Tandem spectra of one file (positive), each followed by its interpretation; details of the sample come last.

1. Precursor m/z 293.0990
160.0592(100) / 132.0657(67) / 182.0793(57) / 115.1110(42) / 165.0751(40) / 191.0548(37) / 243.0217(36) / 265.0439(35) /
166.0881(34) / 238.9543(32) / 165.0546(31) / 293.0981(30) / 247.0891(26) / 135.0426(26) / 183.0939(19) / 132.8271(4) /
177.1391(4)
EDTA, O=C(O)CN(CCN(CC(=O)O)CC(=O)O)CC(=O)O or a close isomer (C10H16N2O8, [M+H]+). Likely class: Carboxylic acids and derivatives. RT 1.5 min.
Peak formulas, by exact mass: 115.1110 C7H15O+; 132.0657 C5H10NO3+; 135.0426 C8H7O2+; 160.0592 C6H10NO4+; 165.0546 C9H9O3+; 165.0751 C6H13O5+; 191.0548 C7H11O6+; 293.0981 C10H17N2O8+ (precursor)
Candidates for C10H16N2O8 [M+H]+, with the chance of each: EDTA, O=C(O)CN(CCN(CC(=O)O)CC(=O)O)CC(=O)O: 0.44; EDDS, O=C(O)CC(NCCNC(CC(=O)O)C(=O)O)C(=O)O: 0.03; something else: 0.53

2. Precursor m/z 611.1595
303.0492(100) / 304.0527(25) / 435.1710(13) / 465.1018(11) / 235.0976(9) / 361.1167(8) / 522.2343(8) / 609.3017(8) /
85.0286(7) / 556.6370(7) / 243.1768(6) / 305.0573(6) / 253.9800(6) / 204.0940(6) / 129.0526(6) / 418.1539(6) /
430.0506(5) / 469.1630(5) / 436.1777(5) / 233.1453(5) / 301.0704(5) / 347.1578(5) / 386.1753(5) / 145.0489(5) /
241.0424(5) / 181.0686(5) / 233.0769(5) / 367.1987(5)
Composition C27H31O16+; not identified further. Likely class: Flavonoids. RT 2.9 min.
Peak formulas, by exact mass: 85.0286 C4H5O2+; 145.0489 C6H9O4+; 235.0976 C13H15O4+; 301.0704 C16H13O6+; 303.0492 C15H11O7+; 465.1018 C21H21O12+

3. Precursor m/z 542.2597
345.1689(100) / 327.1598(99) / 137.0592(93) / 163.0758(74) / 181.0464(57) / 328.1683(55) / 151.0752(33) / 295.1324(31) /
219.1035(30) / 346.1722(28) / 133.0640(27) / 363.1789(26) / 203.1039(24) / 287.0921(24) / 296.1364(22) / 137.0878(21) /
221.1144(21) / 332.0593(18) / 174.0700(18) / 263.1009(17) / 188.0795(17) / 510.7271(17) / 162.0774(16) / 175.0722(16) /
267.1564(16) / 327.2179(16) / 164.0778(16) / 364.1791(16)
Composition C26H40NO11+; not identified further. Likely class: Lignan glycosides. RT 3.0 min.
Peak formulas, by exact mass: 133.0640 C9H9O+; 137.0592 C8H9O2+; 151.0752 C9H11O2+; 162.0774 C6H12NO4+; 163.0758 C10H11O2+; 267.1564 C15H23O4+; 287.0921 C16H15O5+; 295.1324 C19H19O3+; 296.1364 C11H22NO8+; 327.2179 C18H31O5+; 332.0593 C12H14NO10+; 345.1689 C20H25O5+; 363.1789 C20H27O6+

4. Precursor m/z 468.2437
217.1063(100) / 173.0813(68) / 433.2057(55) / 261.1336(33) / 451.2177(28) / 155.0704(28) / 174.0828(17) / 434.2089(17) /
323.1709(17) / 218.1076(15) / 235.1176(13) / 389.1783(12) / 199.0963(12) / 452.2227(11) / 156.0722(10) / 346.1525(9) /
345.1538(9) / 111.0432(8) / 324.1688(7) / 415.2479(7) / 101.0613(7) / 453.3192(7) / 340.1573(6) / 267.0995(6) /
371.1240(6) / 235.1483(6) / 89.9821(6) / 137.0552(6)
Likely formula C20H34O11 ([M+NH4]+, ion C20H38NO11+). Likely class: Carboxylic acids and derivatives. RT 3.6 min.
Peak formulas, by exact mass: 111.0432 C6H7O2+; 155.0704 C8H11O3+; 173.0813 C8H13O4+; 199.0963 C10H15O4+; 217.1063 C10H17O5+; 235.1176 C10H19O6+; 235.1483 C18H19+; 261.1336 C12H21O6+; 323.1709 C14H27O8+; 340.1573 C13H26NO9+; 389.1783 C18H29O9+; 433.2057 C20H33O10+; 451.2177 C20H35O11+
Candidates for C20H34O11 [M+NH4]+, with the chance of each: O=C(O)CCCCC(=O)OCCOCCOC(=O)CCCCC(=O)OCCOCCO (in silico): 0.06; O=C(O)CCCCC(=O)OCCOCCOCCOCCOC(=O)CCCCC(=O)O: 0.04; something else: 0.90

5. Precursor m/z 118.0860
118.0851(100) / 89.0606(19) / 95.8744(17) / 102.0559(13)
Composition C5H12NO2+; not identified further. RT 6.0 min.
Peak formulas, by exact mass: 89.0606 C4H9O2+; 102.0559 C4H8NO2+; 118.0851 C5H12NO2+ (precursor)

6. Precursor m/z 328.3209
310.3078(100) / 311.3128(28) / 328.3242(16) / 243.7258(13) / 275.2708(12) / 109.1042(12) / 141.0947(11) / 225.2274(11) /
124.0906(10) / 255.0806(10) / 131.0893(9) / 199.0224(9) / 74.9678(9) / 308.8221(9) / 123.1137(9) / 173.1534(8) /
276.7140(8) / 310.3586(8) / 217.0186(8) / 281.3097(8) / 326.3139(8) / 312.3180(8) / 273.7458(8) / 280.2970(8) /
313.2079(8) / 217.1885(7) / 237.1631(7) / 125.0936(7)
Composition C20H42NO2+; not identified further. RT 6.2 min.
Peak formulas, by exact mass: 173.1534 C10H21O2+; 275.2708 C20H35+; 280.2970 C19H38N+; 310.3078 C20H40NO+; 328.3242 C20H42NO2+ (precursor)
Candidates for C20H41NO2 [M+H]+, with the chance of each: N,N-Dimethylsphingosine, CCCCCCCCCCCCCC=CC(O)C(CO)N(C)C: 0.10; 2-(methylamino)nonadec-4-ene-1,3-diol, CCCCCCCCCCCCCCC=CC(O)C(CO)NC: 0.04; something else: 0.86

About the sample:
Sample origin: Homo sapiens
MS platform: maXis
Study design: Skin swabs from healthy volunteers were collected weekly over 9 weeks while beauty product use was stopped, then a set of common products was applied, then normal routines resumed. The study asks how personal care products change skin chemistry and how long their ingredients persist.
This injection: method: C18 positive ESI, maXis Q-TOF; time: week 9; clinical group: healthy; treatment: personal products resumed; material: skin swab, Arm
Data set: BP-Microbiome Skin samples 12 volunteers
